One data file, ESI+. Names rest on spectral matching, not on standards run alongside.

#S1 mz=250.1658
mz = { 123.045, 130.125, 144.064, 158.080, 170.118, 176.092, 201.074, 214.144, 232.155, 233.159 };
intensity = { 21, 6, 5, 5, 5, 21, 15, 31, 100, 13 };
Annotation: Ion C11H24NO5+, likely [M+H]+ of C11H23NO5; structure open. RT = 0.5 min.
Assigned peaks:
- 123.045 = C7H7O2+
- 170.118 = C9H16NO2+ (C2H8O3 lost)
- 176.092 = C7H14NO4+ (C4H10O lost)
- 232.155 = C11H22NO4+ (H2O lost)
Candidates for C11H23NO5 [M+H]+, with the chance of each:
- 3,4,5,6-tetrahydroxy-2-(pentylamino)hexanal, CCCCCNC(C=O)C(O)C(O)C(O)CO: 0.17
- CC(C)CCNC(C=O)C(O)C(O)C(O)CO (in silico): 0.06
- CC(C)CCNCC1OC(O)(CO)C(O)C1O: 0.04
- other: 0.73

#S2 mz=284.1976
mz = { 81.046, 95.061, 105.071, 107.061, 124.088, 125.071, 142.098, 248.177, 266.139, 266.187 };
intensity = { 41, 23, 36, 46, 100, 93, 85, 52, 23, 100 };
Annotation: The ion is C14H26N3O3+. RT = 0.8 min.
Assigned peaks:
- 81.046 = C4H5N2+
- 95.061 = C5H7N2+
- 105.071 = C8H9+
- 107.061 = C6H7N2+
- 124.088 = C6H10N3+
- 125.071 = C6H9N2O+
- 142.098 = C6H12N3O+
- 248.177 = C14H22N3O+ (2 H2O lost)
- 266.187 = C14H24N3O2+ (H2O lost)

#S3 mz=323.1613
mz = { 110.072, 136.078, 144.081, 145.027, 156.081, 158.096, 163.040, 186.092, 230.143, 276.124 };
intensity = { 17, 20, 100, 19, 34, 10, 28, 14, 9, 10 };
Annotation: Ion C16H23N2O5+, likely [M+H]+ of C16H22N2O5; structure open. RT = 1.5 min.
Assigned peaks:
- 144.081 = C10H10N+
- 163.040 = C9H7O3+
- 186.092 = C12H12NO+
- 276.124 = C15H18NO4+ (CH5NO lost)

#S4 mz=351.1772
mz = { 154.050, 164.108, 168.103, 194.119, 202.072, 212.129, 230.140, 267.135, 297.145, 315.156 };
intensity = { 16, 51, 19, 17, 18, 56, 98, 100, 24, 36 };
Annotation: Ion C14H27N2O8+, likely [M+H]+ of C14H26N2O8; structure open. RT = 0.5 min.
Assigned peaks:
- 154.050 = C7H8NO3+
- 164.108 = C10H14NO+
- 168.103 = C9H14NO2+
- 194.119 = C11H16NO2+
- 202.072 = C8H12NO5+
- 212.129 = C11H18NO3+
- 230.140 = C11H20NO4+
- 267.135 = C13H19N2O4+ (CH8O4 lost)
- 297.145 = C14H21N2O5+ (3 H2O lost)
- 315.156 = C14H23N2O6+ (2 H2O lost)
Candidates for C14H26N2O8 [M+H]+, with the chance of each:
- CC(C)CC(NCC(=O)C(O)C(O)C(O)CO)C(=O)NCC(=O)O (in silico): 0.10
- CCC(C)C(NCC(=O)C(O)C(O)C(O)CO)C(=O)NCC(=O)O (in silico): 0.04
- other: 0.86

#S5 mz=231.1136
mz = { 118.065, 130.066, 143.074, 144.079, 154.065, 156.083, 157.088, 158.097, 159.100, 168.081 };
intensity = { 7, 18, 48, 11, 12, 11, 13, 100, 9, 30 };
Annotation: C13H14N2O2, seen as [M+H]+. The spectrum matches Tetrahydroharman-3-carboxylic acid, CC1NC(C(=O)O)Cc2c1[nH]c1ccccc21 (MSI level 2). RT = 1.9 min.
Assigned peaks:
- 130.066 = C9H8N+ indolylmethyl (quinolinium)
- 143.074 = C10H9N+•
- 154.065 = C11H8N+ (C2H7NO2 lost)
- 158.097 = C11H12N+ (C2H3NO2 lost)
- 168.081 = C12H10N+ (CH5NO2 lost)

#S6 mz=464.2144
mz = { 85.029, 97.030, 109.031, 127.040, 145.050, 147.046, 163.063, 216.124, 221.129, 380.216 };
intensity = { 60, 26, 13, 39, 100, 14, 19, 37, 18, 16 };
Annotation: The ion is C20H34NO11+. Likely class: Organooxygen compounds. RT = 3.1 min.
Assigned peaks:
- 85.029 = C4H5O2+
- 127.040 = C6H7O3+
- 145.050 = C6H9O4+
- 147.046 = C9H7O2+
- 216.124 = C10H18NO4+

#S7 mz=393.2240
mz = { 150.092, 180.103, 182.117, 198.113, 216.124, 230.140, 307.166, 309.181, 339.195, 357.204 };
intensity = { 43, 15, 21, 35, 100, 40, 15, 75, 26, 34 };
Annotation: Ion C17H33N2O8+, likely [M+H]+ of C17H32N2O8; structure open. RT = 1.3 min.
Assigned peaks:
- 150.092 = C9H12NO+
- 180.103 = C10H14NO2+
- 198.113 = C10H16NO3+
- 216.124 = C10H18NO4+
- 230.140 = C11H20NO4+
- 307.166 = C16H23N2O4+ (CH10O4 lost)
- 309.181 = C16H25N2O4+ (CH8O4 lost)
- 339.195 = C17H27N2O5+ (3 H2O lost)
- 357.204 = C17H29N2O6+ (2 H2O lost)

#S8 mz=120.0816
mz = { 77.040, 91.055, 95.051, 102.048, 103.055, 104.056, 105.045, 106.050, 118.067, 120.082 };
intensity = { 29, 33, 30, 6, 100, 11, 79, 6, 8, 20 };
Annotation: The ion is C8H10N+. May be an in-source fragment. RT = 0.5 min.
Assigned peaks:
- 77.040 = C6H5+ (C2H5N lost)
- 91.055 = C7H7+ (CH3N lost)
- 103.055 = C8H7+ (NH3 lost)
- 120.082 = C8H10N+ (precursor)

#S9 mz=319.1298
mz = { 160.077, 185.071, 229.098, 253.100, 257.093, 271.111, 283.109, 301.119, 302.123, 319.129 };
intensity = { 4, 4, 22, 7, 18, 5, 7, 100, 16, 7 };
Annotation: Ion C16H19N2O5+, likely [M+H]+ of C16H18N2O5; structure open. RT = 1.3 min.
Assigned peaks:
- 160.077 = C10H10NO+
- 229.098 = C13H13N2O2+ (C3H6O3 lost)
- 253.100 = C15H13N2O2+ (CH6O3 lost)
- 257.093 = C14H13N2O3+ (C2H6O2 lost)
- 283.109 = C16H15N2O3+ (2 H2O lost)
- 301.119 = C16H17N2O4+ (H2O lost)
- 319.129 = C16H19N2O5+ (precursor)

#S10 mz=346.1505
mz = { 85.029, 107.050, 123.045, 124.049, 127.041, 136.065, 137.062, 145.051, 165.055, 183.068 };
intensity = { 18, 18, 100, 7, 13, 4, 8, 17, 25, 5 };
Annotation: Ion C15H24NO8+, likely [M+NH4]+ of C15H20O8; structure open. RT = 1.5 min.
Assigned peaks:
- 85.029 = C4H5O2+
- 107.050 = C7H7O+
- 123.045 = C7H7O2+
- 127.041 = C6H7O3+
- 145.051 = C6H9O4+
- 165.055 = C9H9O3+

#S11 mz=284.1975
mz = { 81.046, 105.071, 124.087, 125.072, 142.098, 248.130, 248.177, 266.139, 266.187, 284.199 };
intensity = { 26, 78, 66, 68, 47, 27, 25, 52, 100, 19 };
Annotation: Tentative composition C14H26N3O3+. RT = 0.8 min.
Assigned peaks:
- 81.046 = C4H5N2+
- 105.071 = C8H9+
- 124.087 = C6H10N3+
- 125.072 = C6H9N2O+
- 142.098 = C6H12N3O+
- 248.177 = C14H22N3O+ (2 H2O lost)
- 266.187 = C14H24N3O2+ (H2O lost)
- 284.199 = C14H26N3O3+ (precursor)

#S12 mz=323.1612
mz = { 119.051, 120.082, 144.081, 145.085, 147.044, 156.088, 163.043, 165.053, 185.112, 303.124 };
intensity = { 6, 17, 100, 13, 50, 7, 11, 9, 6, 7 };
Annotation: Ion C16H23N2O5+, likely [M+H]+ of C16H22N2O5; structure open. RT = 1.2 min.
Assigned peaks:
- 120.082 = C8H10N+
- 144.081 = C10H10N+
- 147.044 = C9H7O2+
Candidates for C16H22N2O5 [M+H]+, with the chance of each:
- OCC1OC(O)C(NCCc2c[nH]c3ccccc23)C(O)C1O (in silico): 0.09
- O=CC(NCCc1c[nH]c2ccccc12)C(O)C(O)C(O)CO (in silico): 0.03
- OCC1OC(NCCc2c[nH]c3ccccc23)C(O)C(O)C1O (in silico): 0.03
- other: 0.85

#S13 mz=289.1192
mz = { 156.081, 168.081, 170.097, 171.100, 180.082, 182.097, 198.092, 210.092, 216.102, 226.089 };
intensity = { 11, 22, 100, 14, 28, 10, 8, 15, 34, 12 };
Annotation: Ion C15H17N2O4+, likely [M+H]+ of C15H16N2O4; structure open. RT = 2.7 min.
Assigned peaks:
- 156.081 = C11H10N+
- 168.081 = C12H10N+
- 170.097 = C12H12N+
- 180.082 = C13H10N+
- 182.097 = C13H12N+
- 198.092 = C13H12NO+ (C2H5NO3 lost)
- 210.092 = C14H12NO+ (CH5NO3 lost)
- 216.102 = C13H14NO2+ (C2H3NO2 lost)
- 226.089 = C14H12NO2+ (CH5NO2 lost)
Candidates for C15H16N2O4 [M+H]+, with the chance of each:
- O=C(O)CCC1NC(C(=O)O)Cc2c1[nH]c1ccccc21: 0.49
- O=C(O)CCC1(C(=O)O)NCCc2c1[nH]c1ccccc21: 0.09
- other: 0.42

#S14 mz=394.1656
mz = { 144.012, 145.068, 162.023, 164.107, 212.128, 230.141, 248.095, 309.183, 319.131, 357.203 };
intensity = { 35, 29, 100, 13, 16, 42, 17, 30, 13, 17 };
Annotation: Ion C15H28N3O7S+, likely [M+H]+ of C15H27N3O7S; structure open. Likely class: Carboxylic acids and derivatives. RT = 1.0 min.
Assigned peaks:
- 144.012 = C5H6NO2S+
- 145.068 = C7H13OS+
- 162.023 = C5H8NO3S+
- 230.141 = C11H20NO4+

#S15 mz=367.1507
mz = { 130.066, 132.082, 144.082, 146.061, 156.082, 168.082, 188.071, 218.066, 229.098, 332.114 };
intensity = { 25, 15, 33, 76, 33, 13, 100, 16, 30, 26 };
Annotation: 1-beta-D-Glucopyranosyl-L-tryptophan, C17H22N2O7, [M+H]+, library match (level 2). SMILES NC(Cc1cn(C2OC(CO)C(O)C(O)C2O)c2ccccc12)C(=O)O. (Nucleosides, nucleotides, and analogues > Nucleoside and nucleotide analogues). RT = 0.8 min.
Assigned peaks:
- 130.066 = C9H8N+ indolylmethyl (quinolinium)
- 132.082 = C9H10N+
- 144.082 = C10H10N+
- 146.061 = C9H8NO+
- 156.082 = C11H10N+
- 168.082 = C12H10N+
- 188.071 = C11H10NO2+
- 218.066 = C8H12NO6+
- 229.098 = C13H13N2O2+
- 332.114 = C17H18NO6+ (H2O + NH3 lost)

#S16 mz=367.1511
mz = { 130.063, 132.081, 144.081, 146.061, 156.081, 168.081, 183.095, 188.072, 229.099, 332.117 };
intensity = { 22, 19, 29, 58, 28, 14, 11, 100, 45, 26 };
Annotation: C17H22N2O7, [M+H]+: 1-beta-D-Glucopyranosyl-L-tryptophan or an isomer (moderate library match). NC(Cc1cn(C2OC(CO)C(O)C(O)C2O)c2ccccc12)C(=O)O. RT = 0.8 min.
Assigned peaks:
- 132.081 = C9H10N+
- 144.081 = C10H10N+
- 146.061 = C9H8NO+
- 168.081 = C12H10N+
- 188.072 = C11H10NO2+
- 229.099 = C13H13N2O2+
- 332.117 = C17H18NO6+ (H2O + NH3 lost)

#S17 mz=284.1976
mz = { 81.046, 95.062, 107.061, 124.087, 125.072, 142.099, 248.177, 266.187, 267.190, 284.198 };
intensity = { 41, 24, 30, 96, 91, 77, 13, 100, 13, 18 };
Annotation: The ion is C14H26N3O3+. RT = 0.9 min.
Assigned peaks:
- 81.046 = C4H5N2+
- 95.062 = C5H7N2+
- 107.061 = C6H7N2+
- 124.087 = C6H10N3+
- 125.072 = C6H9N2O+
- 142.099 = C6H12N3O+
- 248.177 = C14H22N3O+ (2 H2O lost)
- 266.187 = C14H24N3O2+ (H2O lost)
- 284.198 = C14H26N3O3+ (precursor)

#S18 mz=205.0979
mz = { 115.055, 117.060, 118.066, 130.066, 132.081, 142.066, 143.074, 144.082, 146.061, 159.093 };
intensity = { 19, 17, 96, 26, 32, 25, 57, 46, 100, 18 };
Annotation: Level 2: Tryptophan | C11H12N2O2 | [M+H]+ | NC(Cc1c[nH]c2ccccc12)C(=O)O Stereochemistry is not determined. RT = 0.9 min.
Assigned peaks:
- 115.055 = C9H7+ (C2H6N2O2 lost)
- 118.066 = C8H8N+ (piece *c1c[nH]c2ccccc12)
- 130.066 = C9H8N+ indolylmethyl (quinolinium)
- 132.081 = C9H10N+ (piece *Cc1c[nH]c2ccccc12)
- 142.066 = C10H8N+ (CH5NO2 lost)
- 143.074 = C10H9N+•
- 144.082 = C10H10N+ (CH3NO2 lost)
- 146.061 = C9H8NO+ (C2H5NO lost)
- 159.093 = C10H11N2+ tryptophan immonium

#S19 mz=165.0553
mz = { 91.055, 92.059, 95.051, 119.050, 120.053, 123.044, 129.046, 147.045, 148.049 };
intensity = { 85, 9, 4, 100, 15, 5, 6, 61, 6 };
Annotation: The ion is C9H9O3+. Likely class: Cinnamic acids and derivatives. RT = 1.9 min.
Assigned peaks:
- 91.055 = C7H7+ (C2H2O3 lost)
- 119.050 = C8H7O+ (CH2O2 lost)
- 147.045 = C9H7O2+ (H2O lost)

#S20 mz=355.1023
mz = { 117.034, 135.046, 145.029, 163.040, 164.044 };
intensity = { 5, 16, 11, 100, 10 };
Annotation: Neutral formula C16H18O9 ([M+H]+); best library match Chlorogenic Acid, SMILES O=C(C=Cc1ccc(O)c(O)c1)OC1CC(O)(C(=O)O)CC(O)C1O. The spectrum does not separate it from Cryptochlorogenic acid (O=C(C=Cc1ccc(O)c(O)c1)OC1C(O)CC(O)(C(=O)O)CC1O). RT = 2.1 min.
Assigned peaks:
- 117.034 = C8H5O+
- 135.046 = C8H7O2+
- 145.029 = C9H5O2+
- 163.040 = C9H7O3+

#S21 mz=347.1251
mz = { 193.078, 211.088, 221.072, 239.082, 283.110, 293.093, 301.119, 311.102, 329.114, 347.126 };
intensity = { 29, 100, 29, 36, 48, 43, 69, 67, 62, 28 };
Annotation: Ion C17H19N2O6+, likely [M+H]+ of C17H18N2O6; structure open. RT = 2.7 min.
Assigned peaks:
- 193.078 = C13H9N2+
- 211.088 = C13H11N2O+
- 221.072 = C14H9N2O+
- 239.082 = C14H11N2O2+
- 283.110 = C16H15N2O3+ (CH2O2 + H2O lost)
- 293.093 = C17H13N2O3+ (3 H2O lost)
- 301.119 = C16H17N2O4+ (CH2O2 lost)
- 329.114 = C17H17N2O5+ (H2O lost)
- 347.126 = C17H19N2O6+ (precursor)
Candidates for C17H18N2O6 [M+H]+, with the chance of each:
- O=C(O)c1cc2c([nH]c3ccccc32)c(C(O)CC(O)C(O)CO)n1 (in silico): 0.14
- other: 0.86

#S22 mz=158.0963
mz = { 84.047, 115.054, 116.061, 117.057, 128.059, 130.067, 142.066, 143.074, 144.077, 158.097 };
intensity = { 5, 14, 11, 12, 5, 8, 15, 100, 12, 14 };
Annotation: The ion is C11H12N+. May be an in-source fragment. RT = 1.9 min.
Assigned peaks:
- 115.054 = C9H7+ (C2H5N lost)
- 117.057 = C8H7N+•
- 130.067 = C9H8N+ (C2H4 lost)
- 142.066 = C10H8N+ (CH4 lost)
- 143.074 = C10H9N+•
- 158.097 = C11H12N+ (precursor)

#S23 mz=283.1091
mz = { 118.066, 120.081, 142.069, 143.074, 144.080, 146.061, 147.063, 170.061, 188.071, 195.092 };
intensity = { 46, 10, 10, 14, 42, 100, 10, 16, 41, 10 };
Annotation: The ion is C16H15N2O3+. RT = 2.8 min.
Assigned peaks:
- 118.066 = C8H8N+
- 120.081 = C8H10N+
- 143.074 = C10H9N+•
- 146.061 = C9H8NO+
- 170.061 = C11H8NO+
- 188.071 = C11H10NO2+ (C5H5NO lost)
- 195.092 = C13H11N2+ (C3H4O3 lost)
Candidates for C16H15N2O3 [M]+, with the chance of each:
- O=C(O)C(Cc1c[nH]c2ccccc12)[n+]1cccc(O)c1 (in silico): 0.23
- other: 0.77

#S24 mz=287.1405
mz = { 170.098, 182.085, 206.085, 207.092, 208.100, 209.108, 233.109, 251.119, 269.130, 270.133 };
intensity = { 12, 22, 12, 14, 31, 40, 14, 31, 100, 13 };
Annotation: Ion C16H19N2O3+, likely [M+H]+ of C16H18N2O3; structure open. Likely class: Harmala alkaloids. RT = 3.1 min.
Assigned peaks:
- 170.098 = C12H12N+
- 182.085 = C12H10N2+•
- 206.085 = C14H10N2+•
- 207.092 = C14H11N2+ (C2H8O3 lost)
- 208.100 = C14H12N2+•
- 209.108 = C14H13N2+ (C2H6O3 lost)
- 233.109 = C16H13N2+ (3 H2O lost)
- 251.119 = C16H15N2O+ (2 H2O lost)
- 269.130 = C16H17N2O2+ (H2O lost)
Candidates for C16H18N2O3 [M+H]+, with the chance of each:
- 5-(9H-pyrido[3,4-b]indol-1-yl)pentane-1,2,5-triol, OCC(O)CCC(O)c1nccc2c1[nH]c1ccccc12 (in silico): 0.07
- CC(C(O)CO)C(O)c1nccc2c1[nH]c1ccccc12 (in silico): 0.05
- OCC(O)C(O)CCc1nccc2c1[nH]c1ccccc12 (in silico): 0.03
- other: 0.85

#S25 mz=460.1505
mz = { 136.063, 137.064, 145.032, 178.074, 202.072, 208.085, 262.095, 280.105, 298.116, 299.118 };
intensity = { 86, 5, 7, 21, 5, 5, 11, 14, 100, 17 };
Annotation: Ion C17H26N5O8S+, likely [M+H]+ of C17H25N5O8S; structure open. RT = 1.0 min.
Assigned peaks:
- 136.063 = C5H6N5+
- 178.074 = C7H8N5O+
- 202.072 = C8H12NO5+
- 208.085 = C8H10N5O2+
Candidates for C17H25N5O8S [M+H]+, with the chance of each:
- CSCC1OC(n2cnc3c(NCC(=O)C(O)C(O)C(O)CO)ncnc32)C(O)C1O (in silico): 0.20
- other: 0.80

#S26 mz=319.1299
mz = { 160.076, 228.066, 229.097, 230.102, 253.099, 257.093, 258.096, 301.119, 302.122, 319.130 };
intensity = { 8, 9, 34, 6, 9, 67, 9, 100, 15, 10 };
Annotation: Ion C16H19N2O5+, likely [M+H]+ of C16H18N2O5; structure open. RT = 0.7 min.
Assigned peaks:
- 160.076 = C10H10NO+
- 229.097 = C10H15NO5+•
- 253.099 = C15H13N2O2+ (CH6O3 lost)
- 257.093 = C14H13N2O3+ (C2H6O2 lost)
- 301.119 = C16H17N2O4+ (H2O lost)
- 319.130 = C16H19N2O5+ (precursor)

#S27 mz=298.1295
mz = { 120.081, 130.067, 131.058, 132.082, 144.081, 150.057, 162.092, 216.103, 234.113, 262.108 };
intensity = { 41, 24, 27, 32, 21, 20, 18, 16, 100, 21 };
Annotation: Ion C14H20NO6+, likely [M+H]+ of C14H19NO6; structure open. Likely class: Carboxylic acids and derivatives. RT = 0.6 min.
Assigned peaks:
- 120.081 = C8H10N+
- 132.082 = C9H10N+
- 144.081 = C10H10N+
- 162.092 = C10H12NO+
- 216.103 = C13H14NO2+ (CH6O4 lost)
- 234.113 = C13H16NO3+ (CH2O2 + H2O lost)
- 262.108 = C14H16NO4+ (2 H2O lost)
Candidates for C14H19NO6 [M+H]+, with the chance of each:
- O=C(O)C(Cc1ccccc1)NCC1(O)OCC(O)C1O: 0.28
- O=CC(NC(Cc1ccccc1)C(=O)O)C(O)C(O)CO (in silico): 0.05
- O=C(O)C(Cc1ccccc1)N=CC(O)C(O)C(O)CO (in silico): 0.03
- other: 0.64

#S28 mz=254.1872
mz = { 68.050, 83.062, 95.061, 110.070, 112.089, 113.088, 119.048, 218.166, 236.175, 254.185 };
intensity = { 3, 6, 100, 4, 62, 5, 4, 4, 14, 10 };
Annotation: Ion C13H24N3O2+, likely [M+H]+ of C13H23N3O2; structure open. Likely class: Fatty Acyls. RT = 1.2 min.
Assigned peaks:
- 83.062 = C4H7N2+
- 95.061 = C5H7N2+
- 218.166 = C13H20N3+ (2 H2O lost)
Candidates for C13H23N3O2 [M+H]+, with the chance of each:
- CCCCCC(O)CC(=O)NCCc1cnc[nH]1 (in silico): 0.13
- other: 0.87

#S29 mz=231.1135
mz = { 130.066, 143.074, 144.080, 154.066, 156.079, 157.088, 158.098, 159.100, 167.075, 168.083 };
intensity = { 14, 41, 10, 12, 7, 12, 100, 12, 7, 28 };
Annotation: Neutral formula C13H14N2O2 ([M+H]+); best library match Tetrahydroharman-3-carboxylic acid, SMILES c1cccc2c3c([nH]c12)C(C)NC(C(=O)O)C3. RT = 2.6 min.
Assigned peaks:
- 130.066 = C9H8N+ indolylmethyl (quinolinium)
- 143.074 = C10H9N+•
- 154.066 = C11H8N+ (C2H7NO2 lost)
- 158.098 = C11H12N+ (C2H3NO2 lost)
- 168.083 = C12H10N+ (CH5NO2 lost)

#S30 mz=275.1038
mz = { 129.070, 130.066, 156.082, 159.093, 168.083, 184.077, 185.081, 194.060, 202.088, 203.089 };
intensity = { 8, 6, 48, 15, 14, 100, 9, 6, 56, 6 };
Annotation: Formula only (level 4): C14H14N2O4, [M+H]+. RT = 3.0 min.
Assigned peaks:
- 129.070 = C10H9+
- 130.066 = C9H8N+
- 156.082 = C11H10N+
- 159.093 = C10H11N2+
- 168.083 = C12H10N+
- 184.077 = C12H10NO+ (C2H5NO3 lost)
- 202.088 = C12H12NO2+ (C2H3NO2 lost)

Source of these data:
Source given for the study: food metagenome
MS platform: maXis
Preparation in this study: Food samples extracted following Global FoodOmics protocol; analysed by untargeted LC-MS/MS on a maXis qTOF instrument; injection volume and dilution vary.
Material: tomato paste
Method: dilution 1x
Study: GFOP - subsets - Qemistree
Accession: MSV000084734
